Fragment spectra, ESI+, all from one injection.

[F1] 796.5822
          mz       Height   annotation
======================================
     95.0855            6     C7H11+
    109.1013            4     C8H13+
    119.0857            4     C9H11+
    146.9821            4
    184.0738           61 C5H15NO4P+
    185.0774            7
    203.1800            5    C15H23+
    341.3060            5  C21H41O3+
    358.3114            5  C24H40NO+
    655.5671          100 C43H75O4+ (C2H8NO4P lost)
-> Composition C45H83NO8P+; not identified further. Class: Glycerophospholipids. Retention time: 59.0 min.

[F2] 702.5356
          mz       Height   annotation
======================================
     97.1009            4     C7H13+
    111.1171            6     C8H15+
    117.0911           13   C6H13O2+
    131.0701            7   C6H11O3+
    133.0860          100   C6H13O3+
    177.1123           39   C8H17O4+
    221.1394            5  C10H21O5+
    271.2634            6  C17H35O2+
    330.9609            9
    390.0325            7
-> Likely formula C35H72O12 ([M+NH4]+, ion C35H76NO12+). Class: Organooxygen compounds. Retention time: 19.5 min.
Chance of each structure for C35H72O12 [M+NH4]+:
  CCCCCCCCCCCCCOCCOCCOCCOCCOCCOCCOCCOCCOCCOCCOCCO (0.20)
  CC(C)CCCCCCCCCCOCCOCCOCCOCCOCCOCCOCCOCCOCCOCCOCCO (0.11)
  something else (0.69)

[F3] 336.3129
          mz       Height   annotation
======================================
    112.0619           33
    151.0163            1
    163.0157            2
    175.0159            1
    224.1875           39 C11H22N5+ (C8H16 lost)
    227.0479            1
    336.3129          100 C19H38N5+ precursor
-> Likely formula C19H37N5 ([M+H]+, ion C19H38N5+). Class: Triazines. Retention time: 23.0 min.
Chance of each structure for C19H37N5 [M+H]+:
  CC(C)(C)CC(C)(C)Nc1ncnc(NC(C)(C)CC(C)(C)C)n1 (0.49)
  2-N,4-N-bis(2-ethylhexyl)-1,3,5-triazine-2,4-diamine, CCCCC(CC)CNc1ncnc(NCC(CC)CCCC)n1 (0.06)
  CCC(C)(C)C(C)(C)Nc1ncnc(NC(C)(C)C(C)(C)CC)n1 (0.05)
  something else (0.40)

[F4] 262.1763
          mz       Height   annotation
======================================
     98.0600           41 C5H8NO+ (C6H16N2O3 lost)
    111.0680            7
    113.0836            6
    138.0916           33 C8H12NO+ (C3H12N2O3 lost)
    153.1154            4
    155.1070            7 C9H15O2+ (C2H9N3O2 lost)
    156.1021           15 C8H14NO2+ (C3H10N2O2 lost)
    172.0972           13 C8H14NO3+ (C3H10N2O lost)
    217.1186          100 C9H17N2O4+ (C2H7N lost)
    262.1796            6
-> Best formula C11H23N3O4 as [M+H]+; not identified further. Retention time: 3.1 min.

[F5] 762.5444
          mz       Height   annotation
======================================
     91.0542            6      C7H7+
     93.0698            7      C7H9+
    105.0699            5      C8H9+
    119.0858            7     C9H11+
    131.0858            6    C10H11+
    184.0739           53 C5H15NO4P+
    185.0774            8
    280.3004           15   C19H38N+
    378.2777           24
    385.2747          100  C25H37O3+
-> [M+H]+ of PC O-36:7, C44H76NO7P (rule-based lipid annotation). Retention time: 56.6 min.

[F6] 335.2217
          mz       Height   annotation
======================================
    109.1011           21     C8H13+
    119.0856           31     C9H11+
    123.0811           16    C8H11O+
    128.9533           21
    133.0860           23
    149.0598          100 C9H9O2+ (C11H22O2 lost)
    153.1278           19 C10H17O+ (C10H14O3 lost)
    223.1314           36
    289.2161           40 C19H29O2+ (CH2O2 lost)
    317.2110           79 C20H29O3+ (H2O lost)
-> Likely formula C20H30O4 ([M+H]+, ion C20H31O4+). Retention time: 11.8 min.

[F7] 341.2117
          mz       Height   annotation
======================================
    135.0807           67    C9H11O+
    149.0600           15 C9H9O2+ (C13H20O lost)
    149.0964           21 C10H13O+ (C12H16O2 lost)
    151.0756           22 C9H11O2+ (C13H18O lost)
    163.0757           22 C10H11O2+ (C12H18O lost)
    163.1121           30 C11H15O+ (C11H14O2 lost)
    177.0913           14 C11H13O2+ (C11H16O lost)
    191.1434           13 C13H19O+ (C9H10O2 lost)
    197.1152           13
    219.1384          100 C14H19O2+ (C8H10O lost)
-> Composition C22H29O3+; not identified further. Retention time: 17.5 min.

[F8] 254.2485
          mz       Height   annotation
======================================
     95.0854            4 C7H11+ (C9H21NO lost)
     97.1009            5 C7H13+ (C9H19NO lost)
    100.1120           15 C6H14N+ (C10H18O lost)
    109.1012            3 C8H13+ (C8H19NO lost)
    114.0914            3 C6H12NO+ (C10H20 lost)
    135.1170            3 C10H15+ (C6H17NO lost)
    195.1868            5
    219.2112           10 C16H27+ (H2O + NH3 lost)
    237.2215            9 C16H29O+ (NH3 lost)
    254.2476          100 C16H32NO+ precursor
-> Composition C16H32NO+; not identified further. Retention time: 37.6 min.

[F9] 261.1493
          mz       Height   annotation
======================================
    139.0757           11 C8H11O2+ (C8H10O lost)
    149.0599            6
    187.1121            7 C13H15O+ (C3H6O2 lost)
    201.1278           15 C14H17O+ (C2H4O2 lost)
    205.0866            8 C12H13O3+ (C4H8 lost)
    215.1434           71 C15H19O+ (CH2O2 lost)
    233.0711            6
    233.1541            7 C15H21O2+ (CO lost)
    243.1384           86 C16H19O2+ (H2O lost)
    261.1487          100 C16H21O3+ precursor
-> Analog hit: Gamma-CEHC | Cc1c(O)cc2c(c1C)OC(C)(CCC(=O)O)CC2 | [M+H-H2O]+ | delta +14.0157 | +CH2. Ion formula C16H21O3+. The formula is firmer than the structure. Retention time: 9.4 min.

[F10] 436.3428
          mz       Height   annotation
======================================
     93.9117            5
    112.1257            5
    149.0237          100    C8H5O3+
    167.0345           10    C8H7O4+
    174.1350            5
    178.2068            6
    185.1340            6
    218.8730            5
    380.4234            6
    428.0518            6
-> Composition C26H46NO4+; not identified further. Retention time: 32.6 min.
Chance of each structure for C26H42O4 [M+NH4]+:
  Dinonyl phthalate, CCCCCCCCCOC(=O)c1ccccc1C(=O)OCCCCCCCCC (0.11)
  2-octadecoxycarbonylbenzoic acid, CCCCCCCCCCCCCCCCCCOC(=O)c1ccccc1C(=O)O (0.08)
  2-(16-methylheptadecan-7-yloxycarbonyl)benzoic acid, CCCCCCC(CCCCCCCCC(C)C)OC(=O)c1ccccc1C(=O)O (0.05)
  Octyl decyl phthalate, CCCCCCCCCCOC(=O)c1ccccc1C(=O)OCCCCCCCC (0.04)
  2-(11-methylheptadecoxycarbonyl)benzoic acid, CCCCCCC(C)CCCCCCCCCCOC(=O)c1ccccc1C(=O)O (0.04)
  something else (0.68)

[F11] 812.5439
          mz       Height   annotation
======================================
     91.0541           24      C7H7+
     95.0854           34     C7H11+
    105.0699           21      C8H9+
    109.1013           22     C8H13+
    119.0857           29     C9H11+
    133.1015           20    C10H13+
    184.0738           55 C5H15NO4P+
    207.9987           35
    341.3058          100  C21H41O3+
    627.5350           24 C41H71O4+ (C3H8NO6P lost)
-> Likely formula C44H78NO10P ([M+H]+, ion C44H79NO10P+). Class: Glycerophospholipids. Retention time: 51.5 min.

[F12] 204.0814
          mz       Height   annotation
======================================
    143.1628            1
    177.0701            1 C14H9+ (HCN lost)
    204.0807          100 C15H10N+ precursor
-> Composition C15H10N+; not identified further. Possibly formed in the source. Retention time: 19.9 min.

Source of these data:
Organism: Homo sapiens
Instrument: LTQ Orbitrap Velos
Time: 12 h
Treatment: icMERS-CoV infection
Material: primary lung fibroblasts
Method: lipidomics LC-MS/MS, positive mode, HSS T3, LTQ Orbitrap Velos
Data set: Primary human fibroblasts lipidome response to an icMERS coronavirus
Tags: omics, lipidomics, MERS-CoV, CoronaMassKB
